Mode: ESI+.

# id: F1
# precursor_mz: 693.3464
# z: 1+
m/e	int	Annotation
86.097	0.056	C5H12N+
110.071	0.471	C5H8N3+
155.092	0.582	C6H11N4O+
159.092	0.431	C10H11N2+
160.093	0.066
163.039	0.440	C9H7O3+
240.099	0.140
296.153	0.056
324.146	0.122
325.188	0.056
341.172	0.196
353.180	0.196
511.267	0.078
539.259	0.096	C27H35N6O6+
540.263	0.074
648.327	0.172	C32H42N9O6+ (CH3NO lost)
649.337	0.060
676.321	0.175	C33H42N9O7+ (NH3 lost)
677.326	0.079
690.340	0.076
691.261	0.068
693.345	1.000	C33H45N10O7+ precursor
//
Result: Ion C33H45N10O7+, likely [M+H]+ of C33H44N10O7; structure open. Likely class: Polypeptides. Estimated probability 0.96. RT 220 s.

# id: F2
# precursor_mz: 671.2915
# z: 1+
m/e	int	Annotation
147.044	0.188	C9H7O2+
148.047	0.021
163.039	0.067	C9H7O3+
213.090	0.074	C14H13O2+
237.126	0.038
251.144	0.022
293.152	0.177	C20H21O2+
294.156	0.060
311.164	0.241	C20H23O3+
312.166	0.062
316.119	0.021
329.175	1.000	C20H25O4+
330.178	0.299
331.178	0.022
347.185	0.137	C20H27O5+
348.190	0.024
491.231	0.040	C19H39O14+
668.295	0.022
669.253	0.033
669.289	0.032
//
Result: Ion C32H47O15+, likely [M+H]+ of C32H46O15; structure open. Estimated probability 0.90. RT 223 s.

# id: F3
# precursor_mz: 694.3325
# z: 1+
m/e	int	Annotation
110.069	0.188
155.092	0.096	C6H11N4O+
156.076	0.935	C6H10N3O2+
157.080	0.094
159.091	0.528	C10H11N2+
160.095	0.065
163.038	0.472	C9H7O3+
164.044	0.073
177.053	0.060
240.098	0.191
324.147	0.078
325.130	0.117
325.187	0.088
326.130	0.059
342.156	0.400
343.158	0.078
353.181	0.136
539.259	0.109
691.237	0.073
691.351	0.080
692.234	0.065
694.331	1.000	C33H44N9O8+ precursor
//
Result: Ion C33H44N9O8+, likely [M+H]+ of C33H43N9O8; structure open. Estimated probability 0.96. RT 223 s.
Chance of each structure for C33H43N9O8 [M+H]+: CCC(C)C(NC(=O)C(CCC(N)=O)NC(=O)C1CCC(=O)N1)C(=O)NC(Cc1c[nH]c2ccccc12)C(=O)NC(Cc1cnc[nH]1)C(=O)O (in silico), p=11% | CC(C)CC(NC(=O)C(CCC(N)=O)NC(=O)C1CCC(=O)N1)C(=O)NC(Cc1c[nH]c2ccccc12)C(=O)NC(Cc1cnc[nH]1)C(=O)O (in silico), p=4% | other, p=85%

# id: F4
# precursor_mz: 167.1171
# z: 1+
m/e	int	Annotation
83.062	0.086
95.061	0.125
109.052	0.061
109.075	0.560	C6H9N2+ (C3H6O lost)
110.083	0.074
111.052	0.058
137.070	0.768	C7H9N2O+ (C2H6 lost)
138.077	1.000	C7H10N2O+•
139.079	0.142
152.062	0.078
152.097	0.121
153.071	0.058
153.099	0.070
165.068	0.056
167.118	0.157	C9H15N2O+ precursor
//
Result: Ion C9H15N2O+, likely [M+H]+ of C9H14N2O; structure open. Likely class: Diazines. Estimated probability 0.99. RT 224 s.
Chance of each structure for C9H14N2O [M+H]+: CCC(C)c1nccnc1OC, p=49% | other, p=51%

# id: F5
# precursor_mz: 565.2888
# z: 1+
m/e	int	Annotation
110.071	1.000	C5H8N3+
111.073	0.055
130.064	0.042	C9H8N+
132.080	0.058	C9H10N+
155.092	0.608	C6H11N4O+
156.098	0.038
159.091	0.903	C10H11N2+
160.095	0.095
166.061	0.045	C7H8N3O2+
187.086	0.063	C11H11N2O+
195.083	0.041
197.128	0.070	C10H17N2O2+
225.123	0.043	C11H17N2O3+
279.124	0.057
296.149	0.101
324.146	0.114
341.172	0.057
520.267	0.224	C27H34N7O4+ (CH3NO lost)
521.268	0.083
548.260	0.094	C28H34N7O5+ (NH3 lost)
549.262	0.043
565.288	0.567	C28H37N8O5+ precursor
//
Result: Ion C28H37N8O5+, likely [M+H]+ of C28H36N8O5; structure open. Likely class: Polypeptides. Estimated probability 1.00. RT 228 s.
Chance of each structure for C28H36N8O5 [M+H]+: CC(C)CC(NC(=O)C1CCC(=O)N1)C(=O)NC(Cc1c[nH]c2ccccc12)C(=O)NC(Cc1cnc[nH]1)C(N)=O (in silico), p=12% | CCC(C)C(NC(=O)C1CCC(=O)N1)C(=O)NC(Cc1c[nH]c2ccccc12)C(=O)NC(Cc1cnc[nH]1)C(N)=O (in silico), p=6% | other, p=82%

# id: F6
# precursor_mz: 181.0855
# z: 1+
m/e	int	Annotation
83.049	0.138	C5H7O+ (C5H6O2 lost)
91.054	0.078	C7H7+ (C3H6O3 lost)
95.058	0.032
97.028	0.036
109.064	0.058	C7H9O+ (C3H4O2 lost)
111.044	0.643	C6H7O2+ (C4H6O lost)
111.078	0.032
112.048	0.038
125.020	0.031
135.045	0.042
135.081	0.053
139.039	1.000	C7H7O3+ (C3H6 lost)
139.076	0.152	C8H11O2+ (C2H2O lost)
140.042	0.056
163.075	0.050	C10H11O2+ (H2O lost)
181.086	0.437	C10H13O3+ precursor
//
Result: Ion C10H13O3+, likely [M+H]+ of C10H12O3; structure open. Estimated probability 0.96. RT 231 s.

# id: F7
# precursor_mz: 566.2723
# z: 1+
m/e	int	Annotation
110.071	0.425	C5H8N3+
132.082	0.075	C9H10N+
156.076	1.000	C6H10N3O2+
157.079	0.093
159.091	0.520	C10H11N2+
160.097	0.054	C7H14NO3+
163.036	0.199
177.051	0.095
283.061	0.104
283.099	0.073
289.116	0.064
311.092	0.136
313.177	0.074
325.134	0.106	C22H17N2O+
342.153	0.181
343.157	0.056
373.103	0.062
563.240	0.091
564.192	0.102
564.258	0.231
564.364	0.054
566.272	0.542	C28H36N7O6+ precursor
//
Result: Ion C28H36N7O6+, likely [M+H]+ of C28H35N7O6; structure open. Likely class: Polypeptides. Estimated probability 0.94. RT 233 s.
Chance of each structure for C28H35N7O6 [M+H]+: CCC(C)C(NC(=O)C1CCC(=O)N1)C(=O)NC(Cc1c[nH]c2ccccc12)C(=O)NC(Cc1cnc[nH]1)C(=O)O (in silico), p=16% | CC(C)CC(NC(=O)C1CCC(=O)N1)C(=O)NC(Cc1c[nH]c2ccccc12)C(=O)NC(Cc1cnc[nH]1)C(=O)O (in silico), p=6% | other, p=78%

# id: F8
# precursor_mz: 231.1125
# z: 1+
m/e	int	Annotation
108.068	0.030
121.076	0.195	C7H9N2+
122.082	0.020
147.042	0.030
170.080	0.026
187.085	0.027
199.086	0.190	C12H11N2O+ (CH4O lost)
200.057	0.058
215.081	1.000	C12H11N2O2+ (CH4 lost)
216.089	0.427	C12H12N2O2+•
217.093	0.029
229.096	0.033
231.112	0.418	C13H15N2O2+ precursor
//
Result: Ion C13H15N2O2+, likely [M+H]+ of C13H14N2O2; structure open. Estimated probability 0.86. RT 241 s.
Chance of each structure for C13H14N2O2 [M+H]+: 2-methoxy-4-[(E)-2-(5-methyl-1H-pyrazol-3-yl)ethenyl]phenol, COc1cc(C=Cc2cc(C)[nH]n2)ccc1O, p=8% | 3-methoxy-4-[(E)-2-(5-methyl-1H-pyrazol-3-yl)ethenyl]phenol, COc1cc(O)ccc1C=Cc1cc(C)[nH]n1, p=5% | 2-methoxy-5-[2-(5-methyl-1H-pyrazol-3-yl)ethenyl]phenol, COc1ccc(C=Cc2cc(C)[nH]n2)cc1O, p=4% | other, p=83%

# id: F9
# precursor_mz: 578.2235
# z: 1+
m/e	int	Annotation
120.080	0.088	C8H10N+
130.064	0.079	C9H8N+
132.080	0.119	C9H10N+
144.081	0.066	C10H10N+
159.091	1.000	C10H11N2+
160.096	0.116
170.058	0.092
183.112	0.053	C9H15N2O2+
187.087	0.114	C11H11N2O+
197.129	0.123	C10H17N2O2+
225.122	0.103	C11H17N2O3+
231.109	0.104	C8H15N4O4+
285.185	0.045	C19H25O2+
303.095	0.361
304.099	0.074
320.128	0.060	C20H18NO3+
321.123	0.051	C19H17N2O3+
407.232	0.079
445.188	0.078
575.242	0.054
576.216	0.079
576.370	0.101
//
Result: Ion C29H32N5O8+, likely [M+H]+ of C29H31N5O8; structure open. Likely class: Polypeptides. Estimated probability 0.92. RT 259 s.
Chance of each structure for C29H31N5O8 [M+H]+: O=C(O)CC(NC(=O)C(Cc1c[nH]c2ccccc12)NC(=O)C(Cc1ccccc1)NC(=O)C1CCC(=O)N1)C(=O)O (in silico), p=12% | other, p=88%

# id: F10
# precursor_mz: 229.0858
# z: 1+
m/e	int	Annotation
129.069	0.058	C10H9+
153.068	0.114
155.084	0.057	C12H11+ (C2H2O3 lost)
165.070	0.051	C13H9+ (CH2O2 + H2O lost)
168.059	0.140
171.076	0.052
181.062	0.051
182.072	0.057
183.080	0.921	C13H11O+ (CH2O2 lost)
184.081	0.077
186.064	0.085
197.059	0.172	C13H9O2+ (CH4O lost)
211.077	0.401
212.084	0.053
213.051	0.075
214.062	1.000	C13H10O3+•
215.068	0.061
229.085	0.394	C14H13O3+ precursor
//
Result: Ion C14H13O3+, likely [M+H]+ of C14H12O3; structure open. Estimated probability 0.97. RT 263 s.
Chance of each structure for C14H12O3 [M+H]+: Pannarol, Cc1cc(O)c2c(c1)oc1cc(O)cc(C)c12, p=27% | 3,7-dimethyldibenzofuran-1,9-diol, Cc1cc(O)c2c(c1)oc1cc(C)cc(O)c12, p=6% | 3,7-dihydroxy-1,9-dimethyldibenzofuran, Cc1cc(O)cc2oc3cc(O)cc(C)c3c12, p=5% | 9-methylfluorene-2,7,9-triol, CC1(O)c2cc(O)ccc2-c2ccc(O)cc21, p=5% | other, p=57%

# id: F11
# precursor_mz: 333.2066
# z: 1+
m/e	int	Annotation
131.086	0.153	C10H11+
141.070	0.155	C11H9+
143.085	0.125	C11H11+
145.102	0.110	C11H13+
147.116	0.123	C11H15+
155.086	0.347	C12H11+
157.102	0.114
159.118	0.111
169.100	0.093	C13H13+
195.116	0.223
197.132	0.728	C15H17+
209.132	0.365
211.148	1.000	C16H19+
212.151	0.107
223.147	0.127	C17H19+
243.139	0.154
251.181	0.308	C19H23+ (CH6O4 lost)
255.139	0.126
257.150	0.115
269.189	0.190	C19H25O+ (CH2O2 + H2O lost)
297.187	0.106
315.199	0.099
//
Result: Ion C20H29O4+, likely [M+H]+ of C20H28O4; structure open. Estimated probability 0.95. RT 274 s.
Chance of each structure for C20H28O4 [M+H]+: CC(C)(O)c1ccc2c(c1)C(O)CC1C(C)(C(=O)O)CCCC21C, p=15% | CC(C)(O)c1ccc2c(c1)CCC1C(C)(C(=O)O)CCC(O)C21C, p=7% | 1beta,7beta-Dihydroxydehydroabietic acid, CC(C)c1ccc2c(c1)C(O)CC1C(C)(C(=O)O)CCC(O)C21C, p=4% | other, p=74%

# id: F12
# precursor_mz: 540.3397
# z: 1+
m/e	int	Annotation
86.097	1.000	C5H12N+
87.101	0.096
132.101	0.060	C6H14NO2+
155.082	0.188	C7H11N2O2+
183.076	0.139	C8H11N2O3+
199.181	0.207	C11H23N2O+
200.182	0.046
227.175	0.103	C12H23N2O2+
245.185	0.432	C12H25N2O3+
246.186	0.043
268.166	0.182	C13H22N3O3+
269.168	0.025
296.160	0.430	C14H22N3O4+
297.165	0.061
358.273	0.025
381.251	0.213
382.252	0.054
409.244	0.176	C20H33N4O5+
410.247	0.050
//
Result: Ion C26H46N5O7+, likely [M+H]+ of C26H45N5O7; structure open. Likely class: Polypeptides. Estimated probability 0.90. RT 280 s.

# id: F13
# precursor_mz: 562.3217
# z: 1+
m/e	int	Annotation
86.097	0.013
120.078	0.011
163.039	0.013
223.071	0.016
227.114	0.011
267.175	0.012
290.145	0.022
317.158	0.022
318.144	0.028	C16H20N3O4+
336.152	0.163
337.156	0.033
403.233	0.058
404.233	0.011
431.225	0.028	C20H32N4NaO5+
432.233	0.013
448.248	0.014
449.237	0.526
450.240	0.150
451.244	0.018
562.321	1.000	C26H45N5NaO7+ precursor
//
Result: Ion C26H45N5NaO7+, likely [M+Na]+ of C26H45N5O7; structure open. Estimated probability 0.93. RT 280 s.

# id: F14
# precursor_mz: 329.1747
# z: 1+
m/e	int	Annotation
123.043	0.174	C7H7O2+
131.085	0.083	C10H11+
137.059	0.304	C8H9O2+
145.100	0.086	C11H13+
147.043	0.086	C9H7O2+
157.101	0.083	C12H13+
161.059	0.135	C10H9O2+
213.091	0.106	C14H13O2+
233.096	0.105	C17H13O+ (C3H12O3 lost)
234.103	0.084	C17H14O+•
235.113	0.088	C17H15O+ (C3H10O3 lost)
237.126	0.125	C17H17O+ (C3H8O3 lost)
249.128	0.147	C18H17O+ (C2H8O3 lost)
251.105	0.097	C17H15O2+ (C3H10O2 lost)
251.141	0.084	C18H19O+ (C2H6O3 lost)
253.122	0.093	C17H17O2+ (C3H8O2 lost)
265.122	0.081	C18H17O2+ (C2H8O2 lost)
267.138	0.104	C18H19O2+ (C2H6O2 lost)
275.143	0.119	C20H19O+ (3 H2O lost)
293.154	0.212	C20H21O2+ (2 H2O lost)
311.165	0.083	C20H23O3+ (H2O lost)
329.175	1.000	C20H25O4+ precursor
//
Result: The ion is C20H25O4+. Estimated probability 0.99. RT 287 s.

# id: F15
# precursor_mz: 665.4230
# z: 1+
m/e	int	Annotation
72.082	0.046	C4H10N+
86.097	0.612	C5H12N+
116.071	0.179	C5H10NO2+
185.164	0.137	C10H21N2O+
197.127	0.044
199.181	0.142	C11H23N2O+
213.158	0.046
215.138	0.230	C10H19N2O3+
225.124	0.044	C11H17N2O3+
227.173	0.070
310.212	0.263	C16H28N3O3+
311.213	0.059
338.208	1.000	C17H28N3O4+
339.210	0.190
423.297	0.488
424.301	0.155
451.291	0.989	C23H39N4O5+
452.296	0.289
453.303	0.047	C18H41N6O7+
522.365	0.041
550.358	0.271	C28H48N5O6+
551.364	0.068
//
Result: Ion C33H57N6O8+, likely [M+H]+ of C33H56N6O8; structure open. Estimated probability 0.97. RT 293 s.

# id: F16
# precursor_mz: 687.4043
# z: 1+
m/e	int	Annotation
86.097	0.028	C5H12N+
120.078	0.017	C6H11NNa+
136.073	0.015	C6H11NNaO+
163.038	0.030	C9H7O3+
352.128	0.017
353.142	0.018
357.209	0.048
440.231	0.014
445.278	0.025
472.280	0.017
491.281	0.032
492.287	0.015
544.346	0.048
545.351	0.030
572.338	0.029	C28H47N5NaO6+
590.353	0.079
591.353	0.044
684.245	0.015
684.379	0.016
685.255	0.022
685.313	0.020
687.405	1.000	C33H56N6NaO8+ precursor
//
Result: Ion C33H56N6NaO8+, likely [M+Na]+ of C33H56N6O8; structure open. This ion alone may not settle the call. Estimated probability 0.90. RT 293 s.

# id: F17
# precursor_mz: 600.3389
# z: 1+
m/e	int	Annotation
86.096	0.181	C5H12N+
95.052	0.030
116.071	0.142	C5H10NO2+
120.080	1.000	C8H10N+
121.085	0.059
136.076	0.033
163.037	0.041
197.129	0.071	C10H17N2O2+
207.107	0.033
225.123	0.042	C11H17N2O3+
229.158	0.063	C16H21O+
233.165	0.066	C14H21N2O+
243.069	0.047
293.151	0.036
344.198	0.048
372.191	0.302	C20H26N3O4+
373.196	0.059
457.287	0.066
580.177	0.030
580.243	0.031
597.295	0.047
598.268	0.030
//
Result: Ion C31H46N5O7+, likely [M+H]+ of C31H45N5O7; structure open. Estimated probability 0.98. RT 296 s.
Chance of each structure for C31H45N5O7 [M+H]+: CCC(C)C(NC(=O)C(Cc1ccccc1)NC(=O)C(CC(C)C)NC(=O)C1CCC(=O)N1)C(=O)N1CCCC1C(=O)O (in silico), p=9% | CCC(C)C(NC(=O)C1CCC(=O)N1)C(=O)NC(Cc1ccccc1)C(=O)NC(C(=O)N1CCCC1C(=O)O)C(C)CC (in silico), p=7% | other, p=84%

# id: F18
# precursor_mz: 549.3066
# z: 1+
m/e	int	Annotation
85.030	0.120
85.065	0.192	C5H9O+
97.029	0.116	C5H5O2+
103.074	0.102	C5H11O2+
109.027	0.146	C6H5O2+
127.038	0.363	C6H7O3+
145.048	0.198	C6H9O4+
145.098	0.101
163.039	0.073	C9H7O3+
183.115	0.099	C14H15+
197.131	0.070	C15H17+
211.145	0.110
229.110	0.364
230.123	0.107
239.179	0.152	C18H23+
240.182	0.103
247.117	1.000	C11H19O6+
248.121	0.190
257.152	0.117	C17H21O2+
267.173	0.084	C19H23O+
285.186	0.508	C19H25O2+
286.189	0.188
//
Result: The ion is C30H45O9+. Estimated probability 0.98. RT 302 s.
Chance of each structure for C30H46O10 [M+H-H2O]+: C=C1C2CCC3C4(C)CC(OC5OC(CO)C(O)C(O)C5OC(=O)CC(C)C)CC(C(=O)O)C4CCC3(C2)C1O, p=8% | C=C1C2CCC3C4(C)CC(OC5OC(COC(=O)CC(C)C)C(O)C(O)C5O)CC(C(=O)O)C4CCC3(C2)C1O, p=6% | other, p=86%

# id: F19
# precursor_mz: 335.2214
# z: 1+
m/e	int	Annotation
105.070	0.189	C8H9+
107.085	0.215	C8H11+
121.100	0.173
131.086	0.280	C10H11+
143.085	0.164	C11H11+
145.100	0.399	C11H13+
147.117	0.207	C11H15+
149.134	0.119
155.083	0.145
157.101	0.134	C12H13+
159.117	0.286	C12H15+
161.133	0.115	C12H17+
163.112	0.252	C11H15O+
171.118	0.163	C13H15+
173.132	0.276	C13H17+
197.133	0.218
199.147	0.108	C15H19+
211.147	0.179
225.164	0.117	C17H21+
253.195	1.000	C19H25+ (CH6O4 lost)
271.205	0.447	C19H27O+ (CH2O2 + H2O lost)
299.199	0.447	C20H27O2+ (2 H2O lost)
//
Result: Ion C20H31O4+, likely [M+H]+ of C20H30O4; structure open. Estimated probability 0.90. RT 303 s.

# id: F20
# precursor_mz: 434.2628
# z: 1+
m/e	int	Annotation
103.054	0.067	C8H7+
136.075	0.055	C8H10NO+
151.120	0.189	C7H16N2Na+
207.115	0.354
222.108	0.236
289.194	0.109
311.112	0.054
335.193	1.000	C16H28N2NaO4+ (C5H9NO lost)
336.198	0.142
432.170	0.064
434.261	0.532	C21H37N3NaO5+ precursor
//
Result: Ion C21H37N3NaO5+, likely [M+Na]+ of C21H37N3O5; structure open. Estimated probability 0.98. RT 305 s.

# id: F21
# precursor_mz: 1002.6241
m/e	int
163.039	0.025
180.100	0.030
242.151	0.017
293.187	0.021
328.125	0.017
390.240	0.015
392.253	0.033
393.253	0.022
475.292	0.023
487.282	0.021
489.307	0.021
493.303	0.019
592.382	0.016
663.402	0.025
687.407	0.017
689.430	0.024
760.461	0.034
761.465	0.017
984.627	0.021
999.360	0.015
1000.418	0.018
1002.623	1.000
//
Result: Unknown. RT 309 s.

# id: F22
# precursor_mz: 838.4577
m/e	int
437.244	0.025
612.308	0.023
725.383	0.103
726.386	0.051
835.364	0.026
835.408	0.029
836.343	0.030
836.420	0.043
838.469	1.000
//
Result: Not annotated. RT 326 s.

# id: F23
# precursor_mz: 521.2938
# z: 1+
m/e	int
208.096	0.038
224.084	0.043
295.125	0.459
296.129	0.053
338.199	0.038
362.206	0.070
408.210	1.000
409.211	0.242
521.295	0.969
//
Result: Ion C24H42N4NaO7+, likely [M+Na]+ of C24H42N4O7; structure open. Estimated probability 0.94. RT 333 s.

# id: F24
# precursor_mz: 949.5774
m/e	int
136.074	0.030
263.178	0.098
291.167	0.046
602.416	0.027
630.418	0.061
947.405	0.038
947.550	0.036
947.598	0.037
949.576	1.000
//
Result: Unknown. RT 335 s.

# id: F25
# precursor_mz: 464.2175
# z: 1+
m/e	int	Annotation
91.052	0.036
118.065	0.069	C8H8N+
136.076	0.104	C8H10NO+
165.057	0.053
182.080	0.058	C9H12NO3+
183.078	0.038
187.086	1.000	C11H11N2O+
188.088	0.102
213.102	0.034
221.129	0.037
246.150	0.069	C15H20NO2+
255.149	0.146	C16H19N2O+
464.217	0.399	C26H30N3O5+ precursor
//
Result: The ion is C26H30N3O5+. Likely class: Carboxylic acids and derivatives. Estimated probability 0.98. RT 352 s.

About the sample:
Species: Coffea arabica
Mass spectrometer: maXis
Material: brewed liquid coffee
Method: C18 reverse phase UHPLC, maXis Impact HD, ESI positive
Extract: ethanol-water (9:1)
Latitude and longitude as deposited: 32.87 N, 117.23 W
Coffee form: ground
Study: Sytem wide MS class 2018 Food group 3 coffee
Tags: coffee, food, GFOP
